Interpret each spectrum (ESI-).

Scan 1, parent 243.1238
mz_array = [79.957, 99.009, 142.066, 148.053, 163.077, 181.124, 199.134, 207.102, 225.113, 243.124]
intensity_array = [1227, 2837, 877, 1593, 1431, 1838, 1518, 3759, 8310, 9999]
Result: Tentative: 4-Oxododecanedioic acid (C12H20O5, [M-H]-), O=C(O)CCCCCCCC(=O)CCC(=O)O, or a close isomer. Belongs to Organic acids and derivatives > Keto acids and derivatives.
Fragment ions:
- 99.009 C4H3O3-
- 181.124 C11H17O2-
- 199.134 C11H19O3-
- 207.102 C12H15O3-
- 225.113 C12H17O4-
- 243.124 C12H19O5- precursor

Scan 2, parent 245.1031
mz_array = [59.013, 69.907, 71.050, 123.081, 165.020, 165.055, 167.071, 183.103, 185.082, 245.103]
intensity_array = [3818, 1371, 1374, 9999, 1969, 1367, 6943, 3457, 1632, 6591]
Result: Ion formula C11H17O6-; adduct and structure open.
Fragment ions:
- 59.013 C2H3O2-
- 71.050 C4H7O-
- 123.081 C8H11O-
- 165.020 C8H5O4-
- 165.055 C9H9O3-
- 167.071 C9H11O3-
- 183.103 C10H15O3-
- 185.082 C9H13O4-
- 245.103 C11H17O6- precursor

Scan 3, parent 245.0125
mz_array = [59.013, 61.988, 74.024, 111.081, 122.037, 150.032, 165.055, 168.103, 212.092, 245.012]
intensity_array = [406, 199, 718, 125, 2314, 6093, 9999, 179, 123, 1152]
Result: Likely formula C9H10O6S ([M-H]-, ion C9H9O6S-).
Fragment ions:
- 59.013 C2H3O2-
- 122.037 C7H6O2-•
- 150.032 C8H6O3-•
- 165.055 C9H9O3-
- 245.012 C9H9O6S- precursor
Ranked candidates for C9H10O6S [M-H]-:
- COc1cc(C(C)=O)ccc1OS(=O)(=O)O (in silico), p=13%
- Paeonol sulfate, COc1ccc(C(C)=O)c(OS(=O)(=O)O)c1, p=5%
- other, p=82%

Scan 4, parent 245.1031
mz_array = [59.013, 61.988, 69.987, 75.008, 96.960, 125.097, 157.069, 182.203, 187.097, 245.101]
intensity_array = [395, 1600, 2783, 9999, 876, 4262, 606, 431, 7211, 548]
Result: Ion formula C11H17O6-; adduct and structure open.
Fragment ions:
- 75.008 C2H3O3-
- 125.097 C8H13O-
- 187.097 C9H15O4-
- 245.101 C11H17O6- precursor

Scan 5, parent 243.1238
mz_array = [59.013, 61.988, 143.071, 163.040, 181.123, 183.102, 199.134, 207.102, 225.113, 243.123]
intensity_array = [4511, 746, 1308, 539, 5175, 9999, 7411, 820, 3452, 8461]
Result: Ion formula C12H19O5-; adduct and structure open.
Fragment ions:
- 59.013 C2H3O2-
- 143.071 C7H11O3-
- 163.040 C9H7O3-
- 181.123 C11H17O2-
- 183.102 C10H15O3-
- 199.134 C11H19O3-
- 207.102 C12H15O3-
- 225.113 C12H17O4-
- 243.123 C12H19O5- precursor

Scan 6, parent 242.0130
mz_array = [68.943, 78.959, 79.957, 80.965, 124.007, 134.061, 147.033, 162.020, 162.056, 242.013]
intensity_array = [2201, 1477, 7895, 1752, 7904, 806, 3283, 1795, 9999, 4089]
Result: Likely formula C9H9NO5S ([M-H]-, ion C9H8NO5S-). Likely class: Organic sulfuric acids and derivatives.
Fragment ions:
- 80.965 HO3S-
- 134.061 C8H8NO-
- 147.033 C8H5NO2-•
- 162.056 C9H8NO2-
- 242.013 C9H8NO5S- precursor
Ranked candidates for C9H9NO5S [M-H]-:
- (6-methoxy-1H-indol-5-yl) hydrogen sulfate, COc1cc2[nH]ccc2cc1OS(=O)(=O)O, p=18%
- COc1cc2cc[nH]c2cc1OS(=O)(=O)O (in silico), p=5%
- COc1ccc2[nH]cc(OS(=O)(=O)O)c2c1 (in silico), p=3%
- other, p=74%

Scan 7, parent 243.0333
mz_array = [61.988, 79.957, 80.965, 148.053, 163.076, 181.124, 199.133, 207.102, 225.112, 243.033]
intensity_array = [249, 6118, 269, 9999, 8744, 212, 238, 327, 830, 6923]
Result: Likely formula C10H12O5S ([M-H]-, ion C10H11O5S-). Likely class: Organic sulfuric acids and derivatives.
Fragment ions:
- 148.053 C9H8O2-•
- 163.076 C10H11O2-
- 243.033 C10H11O5S- precursor
Ranked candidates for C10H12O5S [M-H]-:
- eugenol sulfate, C=CCc1ccc(OS(=O)(=O)O)c(OC)c1, p=37%
- other, p=63%

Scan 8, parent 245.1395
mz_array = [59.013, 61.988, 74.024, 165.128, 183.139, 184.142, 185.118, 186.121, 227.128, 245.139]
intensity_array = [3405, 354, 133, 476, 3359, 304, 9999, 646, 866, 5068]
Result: Ion formula C12H21O5-; adduct and structure open. Likely class: Hydroxy acids and derivatives.
Fragment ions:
- 59.013 C2H3O2-
- 165.128 C11H17O-
- 183.139 C11H19O2-
- 185.118 C10H17O3-
- 227.128 C12H19O4-
- 245.139 C12H21O5- precursor

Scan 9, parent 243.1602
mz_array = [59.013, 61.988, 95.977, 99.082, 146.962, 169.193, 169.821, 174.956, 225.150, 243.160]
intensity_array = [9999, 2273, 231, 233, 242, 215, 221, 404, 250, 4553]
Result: Ion formula C13H23O4-; adduct and structure open.
Fragment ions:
- 59.013 C2H3O2-
- 243.160 C13H23O4- precursor

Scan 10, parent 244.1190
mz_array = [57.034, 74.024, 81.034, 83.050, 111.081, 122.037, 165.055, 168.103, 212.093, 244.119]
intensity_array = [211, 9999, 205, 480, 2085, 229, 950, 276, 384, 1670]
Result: Likely formula C11H19NO5 ([M-H]-, ion C11H18NO5-). Likely class: Carboxylic acids and derivatives.
Fragment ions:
- 74.024 C2H4NO2-
- 83.050 C5H7O-
- 111.081 C7H11O-
- 165.055 C9H9O3-
- 244.119 C11H18NO5- precursor
Ranked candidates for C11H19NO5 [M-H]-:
- COC(=O)CCCCCCC(=O)NCC(=O)O (in silico), p=24%
- other, p=76%

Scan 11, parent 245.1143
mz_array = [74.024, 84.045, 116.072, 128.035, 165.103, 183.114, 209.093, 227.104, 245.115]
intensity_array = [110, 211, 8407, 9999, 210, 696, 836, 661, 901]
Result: Ion formula C10H17N2O5-; adduct and structure open. Likely class: Carboxylic acids and derivatives.
Fragment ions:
- 116.072 C5H10NO2-
- 128.035 C5H6NO3-
- 183.114 C9H15N2O2-
- 209.093 C10H13N2O3-
- 227.104 C10H15N2O4-
- 245.115 C10H17N2O5- precursor

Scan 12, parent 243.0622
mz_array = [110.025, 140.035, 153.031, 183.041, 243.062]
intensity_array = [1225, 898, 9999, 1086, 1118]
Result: Ion formula C9H11N2O6-; adduct and structure open. Likely class: Nucleoside and nucleotide analogues.
Fragment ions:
- 110.025 C5H4NO2-
- 140.035 C6H6NO3-
- 153.031 C6H5N2O3-
- 183.041 C7H7N2O4-
- 243.062 C9H11N2O6- precursor

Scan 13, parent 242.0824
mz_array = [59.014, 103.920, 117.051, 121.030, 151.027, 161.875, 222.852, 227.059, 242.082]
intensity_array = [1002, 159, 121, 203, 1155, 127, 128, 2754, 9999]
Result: Likely formula C14H13NO3 ([M-H]-, ion C14H12NO3-).
Fragment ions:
- 59.014 C2H3O2-
- 121.030 C7H5O2-
- 151.027 C7H5NO3-•
- 227.059 C13H9NO3-•
- 242.082 C14H12NO3- precursor
Ranked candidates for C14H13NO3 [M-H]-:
- 2-methyl-1-nitro-4-phenylmethoxybenzene, Cc1cc(OCc2ccccc2)ccc1[N+](=O)[O-], p=30%
- other, p=70%

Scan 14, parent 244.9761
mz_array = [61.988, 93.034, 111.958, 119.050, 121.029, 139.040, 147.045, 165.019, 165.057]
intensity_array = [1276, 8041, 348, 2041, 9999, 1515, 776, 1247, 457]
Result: Ion formula C8H5O7S-; adduct and structure open.
Fragment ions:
- 93.034 C6H5O-
- 121.029 C7H5O2-
- 165.019 C8H5O4-

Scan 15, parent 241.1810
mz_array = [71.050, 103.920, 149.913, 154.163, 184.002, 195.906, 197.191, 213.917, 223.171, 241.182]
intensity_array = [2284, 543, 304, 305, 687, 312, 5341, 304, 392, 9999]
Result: Likely formula C14H26O3 ([M-H]-, ion C14H25O3-). Likely class: Fatty Acyls.
Fragment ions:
- 71.050 C4H7O-
- 197.191 C13H25O-
- 241.182 C14H25O3- precursor
Ranked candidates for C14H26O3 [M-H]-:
- 4-keto myristic acid, CCCCCCCCCCC(=O)CCC(=O)O, p=7%
- 12-oxotetradecanoic acid, CCC(=O)CCCCCCCCCCC(=O)O, p=4%
- other, p=89%

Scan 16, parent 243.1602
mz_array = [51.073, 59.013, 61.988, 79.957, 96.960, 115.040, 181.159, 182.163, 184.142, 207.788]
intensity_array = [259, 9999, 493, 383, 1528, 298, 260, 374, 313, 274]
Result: Likely formula C13H24O4 ([M-H]-, ion C13H23O4-).
Fragment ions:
- 59.013 C2H3O2-

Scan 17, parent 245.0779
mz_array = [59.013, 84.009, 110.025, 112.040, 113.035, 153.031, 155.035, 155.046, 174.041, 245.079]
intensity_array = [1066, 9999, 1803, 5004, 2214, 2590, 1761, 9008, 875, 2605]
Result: Level 3: C9H14N2O6 | [M-H]- | 5,6-Dihydrouridine or isomer | O=C1CCN(C2OC(CO)C(O)C2O)C(=O)N1.
Fragment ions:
- 84.009 C3H2NO2-
- 110.025 C5H4NO2-
- 112.040 C5H6NO2-
- 113.035 C4H5N2O2-
- 155.046 C6H7N2O3-
- 174.041 C6H8NO5-
- 245.079 C9H13N2O6- precursor

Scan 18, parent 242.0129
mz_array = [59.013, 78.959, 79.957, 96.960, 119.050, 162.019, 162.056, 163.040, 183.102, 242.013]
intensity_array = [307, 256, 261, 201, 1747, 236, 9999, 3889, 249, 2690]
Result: Likely formula C9H9NO5S ([M-H]-, ion C9H8NO5S-).
Fragment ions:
- 119.050 C8H7O-
- 162.056 C9H8NO2-
- 163.040 C9H7O3-
- 242.013 C9H8NO5S- precursor
Ranked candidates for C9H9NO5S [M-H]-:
- [4-(3-amino-3-oxoprop-1-enyl)phenyl] hydrogen sulfate, NC(=O)C=Cc1ccc(OS(=O)(=O)O)cc1 (in silico), p=20%
- [3-(3-amino-3-oxoprop-1-enyl)phenyl] hydrogen sulfate, NC(=O)C=Cc1cccc(OS(=O)(=O)O)c1, p=15%
- other, p=65%

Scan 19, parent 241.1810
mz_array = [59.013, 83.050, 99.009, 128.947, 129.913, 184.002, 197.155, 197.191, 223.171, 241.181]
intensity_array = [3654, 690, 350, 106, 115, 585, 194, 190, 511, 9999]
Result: Likely formula C14H26O3 ([M-H]-, ion C14H25O3-).
Fragment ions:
- 59.013 C2H3O2-
- 83.050 C5H7O-
- 99.009 C4H3O3-
- 197.155 C12H21O2-
- 197.191 C13H25O-
- 223.171 C14H23O2-
- 241.181 C14H25O3- precursor

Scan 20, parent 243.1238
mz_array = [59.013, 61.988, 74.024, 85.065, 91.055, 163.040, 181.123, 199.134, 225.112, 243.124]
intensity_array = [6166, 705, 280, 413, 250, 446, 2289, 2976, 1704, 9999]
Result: Ion formula C12H19O5-; adduct and structure open.
Fragment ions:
- 59.013 C2H3O2-
- 85.065 C5H9O-
- 91.055 C7H7-
- 163.040 C9H7O3-
- 181.123 C11H17O2-
- 199.134 C11H19O3-
- 225.112 C12H17O4-
- 243.124 C12H19O5- precursor
